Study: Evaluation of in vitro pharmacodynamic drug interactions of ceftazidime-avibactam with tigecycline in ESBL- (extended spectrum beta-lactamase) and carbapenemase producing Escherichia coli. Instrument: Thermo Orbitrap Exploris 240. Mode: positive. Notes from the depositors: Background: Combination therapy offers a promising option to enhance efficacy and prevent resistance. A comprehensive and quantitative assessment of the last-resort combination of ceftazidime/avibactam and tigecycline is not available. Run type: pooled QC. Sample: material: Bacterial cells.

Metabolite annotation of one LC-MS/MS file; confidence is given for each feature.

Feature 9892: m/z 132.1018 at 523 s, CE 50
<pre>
(41.0385, 39)
(44.0494, 129) = C2H6N+ loss of C4H8O2
(57.0335, 85) = C3H5O+ loss of C3H9NO
(58.0652, 32)
(68.0494, 356) = C4H6N+ loss of C2H8O2
(69.0698, 56) = C5H9+ loss of CH5NO2
(86.0599, 734) = C4H8NO+ loss of C2H6O
(86.0963, 1000) = C5H12N+ loss of CH2O2
</pre>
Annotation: Ion formula C6H14NO2+; adduct and structure open. Class: Carboxylic acids and derivatives. May be an in-source fragment. Confidence 1.00.

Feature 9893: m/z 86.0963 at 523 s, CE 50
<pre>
(41.0385, 230) = C3H5+ loss of C2H7N
(42.0337, 37) = C2H4N+ loss of C3H8
(43.0542, 234) = C3H7+ loss of C2H5N
(44.0494, 793) = C2H6N+ loss of C3H6
(57.0572, 58)
(58.0651, 69) = C3H8N+ loss of C2H4
(68.0494, 102)
(69.0334, 35)
(69.0698, 272) = C5H9+ loss of NH3
(86.0963, 1000) = C5H12N+ (precursor)
</pre>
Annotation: Ion formula C5H12N+; adduct and structure open. Confidence 1.00.

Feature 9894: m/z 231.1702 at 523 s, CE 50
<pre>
(55.0542, 162) = C4H7+
(69.0698, 77)
(70.0650, 47) = C4H8N+
(72.0807, 1000) = C4H10N+
(86.0964, 815) = C5H12N+
</pre>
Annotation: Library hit: ValylIsoleucine; C11H22N2O3; [M+H]+; CCC(C)C(NC(=O)C(N)C(C)C)C(=O)O. No standard was run, so an isomer is possible. Class: Organic acids and derivatives > Carboxylic acids and derivatives.

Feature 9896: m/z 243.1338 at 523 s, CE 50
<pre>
(56.0496, 91) = C3H6N+
(69.0699, 107) = C5H9+
(70.0650, 165) = C4H8N+
(76.9295, 32)
(84.0443, 1000) = C4H6NO+
(84.0807, 224) = C5H10N+
(86.0599, 56) = C4H8NO+
(86.0963, 991) = C5H12N+
(98.0600, 187) = C5H8NO+
(98.0965, 432) = C6H12N+
(112.0773, 36)
(123.0840, 32)
(126.0551, 45) = C6H8NO2+
(129.0659, 89) = C5H9N2O2+
(132.0658, 56) = C5H10NO3+
(132.1013, 190) = C6H14NO2+
(151.1211, 37)
(197.1289, 171) = C10H17N2O2+ loss of CH2O2
(226.1641, 54)
(237.1441, 31)
</pre>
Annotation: Ion formula C11H19N2O4+; adduct and structure open. Class: Carboxylic acids and derivatives. Confidence 1.00.

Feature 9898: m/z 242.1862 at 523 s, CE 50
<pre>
(60.0641, 71)
(69.0701, 135) = C5H9+
(72.0807, 127) = C4H10N+
(84.0806, 631) = C5H10N+
(85.0397, 242) = C3H5N2O+
(86.0963, 447) = C5H12N+
(96.0808, 132) = C6H10N+
(112.0759, 267) = C6H10NO+
(113.1077, 181) = C6H13N2+
(128.8973, 80)
(141.1023, 388) = C7H13N2O+
(152.1434, 111) = C10H18N+ loss of C2H6N2O2
(172.8430, 81)
(197.1650, 189) = C11H21N2O+ loss of CH3NO
(225.1258, 166)
(225.1599, 1000) = C12H21N2O2+ loss of NH3
(242.1865, 216) = C12H24N3O2+ (precursor)
</pre>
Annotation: Ion C12H24N3O2+, likely [M+H]+ of C12H23N3O2; structure open. Confidence 0.74.
Structure candidates for C12H23N3O2 [M+H]+, most likely first: 0.34 3-(4-aminobutyl)-6-(2-methylpropyl)piperazine-2,5-dione, CC(C)CC1NC(=O)C(CCCCN)NC1=O | 0.12 3-(4-aminobutyl)-6-[(2S)-butan-2-yl]piperazine-2,5-dione, CCC(C)C1NC(=O)C(CCCCN)NC1=O (in silico) | 0.54 none of these

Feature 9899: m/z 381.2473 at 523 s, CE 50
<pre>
(123.0898, 202) = C5H12N2Na+
(132.8975, 158)
(151.0846, 202) = C6H12N2NaO+
(154.0836, 217) = C6H13NNaO2+
(223.7952, 145)
(227.9957, 150)
(268.1633, 836) = C11H23N3NaO3+
(381.2468, 1000) = C17H34N4NaO4+ (precursor)
</pre>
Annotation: Ion C17H34N4NaO4+, likely [M+Na]+ of C17H34N4O4; structure open. Confidence 0.94.
Structure candidates for C17H34N4O4 [M+Na]+, most likely first: 0.12 Lys-Val-Leu, CC(C)CC(NC(=O)C(NC(=O)C(N)CCCCN)C(C)C)C(=O)O | 0.09 Lys-Val-Ile, CCC(C)C(NC(=O)C(NC(=O)C(N)CCCCN)C(C)C)C(=O)O | 0.79 none of these

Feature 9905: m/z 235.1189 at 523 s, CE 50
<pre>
(70.0651, 390) = C4H8N+ pyrrolinium (proline/pyrrolidine immonium)
(80.9364, 71)
(82.0525, 209)
(96.1040, 72)
(110.0712, 1000) = C5H8N3+ histidine immonium
(154.0749, 88)
(162.1030, 120) = C9H12N3+ loss of C2H3NO2
(235.1198, 637) = C11H15N4O2+ (precursor)
</pre>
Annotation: Neutral formula C11H14N4O2 ([M+H]+); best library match Cyclo(his-pro), SMILES O=C1NC(Cc2cnc[nH]2)C(=O)N2CCCC12. Belongs to Carboxylic acids and derivatives.

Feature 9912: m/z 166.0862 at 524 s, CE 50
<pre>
(93.0697, 31) = C7H9+ loss of C2H3NO2
(103.0542, 142) = C8H7+ loss of CH5NO2
(120.0807, 1000) = C8H10N+ loss of CH2O2
</pre>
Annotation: Phenylalanine, C9H11NO2, [M+H]+, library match (level 2). SMILES c1ccc(CC(N)C(=O)O)cc1. Belongs to Organic acids and derivatives > Carboxylic acids and derivatives.

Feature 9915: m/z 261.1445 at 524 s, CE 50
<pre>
(69.0698, 69) = C5H9+
(84.0444, 81) = C4H6NO+
(86.0964, 1000) = C5H12N+
(102.0549, 33) = C4H8NO2+
(130.0500, 43) = C5H8NO3+
(148.0603, 96) = C5H10NO4+
</pre>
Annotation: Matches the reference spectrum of Leu-Glu. Formula C11H20N2O5, ion [M+H]+, structure C(C)(C)CC(N)C(=O)NC(CCC(=O)O)C(=O)O. The isomer Isoleucylglutamate (CCC(C)C(N)C(=O)NC(CCC(=O)O)C(=O)O) fits about as well. Class: Organic acids and derivatives / Carboxylic acids and derivatives.

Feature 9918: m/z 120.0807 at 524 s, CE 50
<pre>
(42.0338, 17)
(56.0494, 134) = C3H6N+ loss of C5H4
(57.0333, 14)
(74.0600, 161)
(77.0385, 35) = C6H5+ loss of C2H5N
(91.0542, 58) = C7H7+ loss of CH3N
(93.0698, 89) = C7H9+ loss of HCN
(102.0550, 27)
(103.0542, 468) = C8H7+ loss of NH3
(105.0451, 16)
(120.0807, 1000) = C8H10N+ (precursor)
</pre>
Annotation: Ion formula C8H10N+; adduct and structure open. May be an in-source fragment. Confidence 1.00.

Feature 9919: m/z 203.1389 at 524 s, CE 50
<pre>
(55.9761, 123)
(84.0811, 128) = C5H10N+
(86.0965, 1000) = C5H12N+
(87.1075, 125)
(112.0766, 141)
(112.1125, 129) = C7H14N+ loss of C2H5NO3
(132.1022, 236) = C6H14NO2+ loss of C3H5NO
</pre>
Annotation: Ion C9H19N2O3+, likely [M+H]+ of C9H18N2O3; structure open. Class: Carboxylic acids and derivatives. Confidence 0.95.
Structure candidates for C9H18N2O3 [M+H]+, most likely first: 0.26 Ala-Leu, CC(C)CC(NC(=O)C(C)N)C(=O)O | 0.10 Ala-Ile, CCC(C)C(NC(=O)C(C)N)C(=O)O | 0.64 none of these

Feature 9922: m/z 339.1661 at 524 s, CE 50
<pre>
(73.1028, 66)
(92.0497, 99) = C6H6N+
(95.0604, 110) = C5H7N2+
(107.0608, 232) = C6H7N2+
(119.0601, 338) = C7H7N2+
(121.0763, 233) = C7H9N2+
(122.0714, 280) = C6H8N3+
(134.0711, 561) = C7H8N3+
(135.0549, 148) = C7H7N2O+
(136.0868, 422) = C7H10N3+
(147.0556, 395) = C8H7N2O+
(153.0655, 105) = C7H9N2O2+
(164.0816, 1000) = C8H10N3O+
(171.8618, 75)
(191.0451, 119) = C9H7N2O3+
(293.1609, 207) = C14H21N4O3+ loss of CH2O2
(295.1801, 107)
</pre>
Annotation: Ion C15H23N4O5+, likely [M+H]+ of C15H22N4O5; structure open. Class: Carboxylic acids and derivatives. Confidence 0.92.
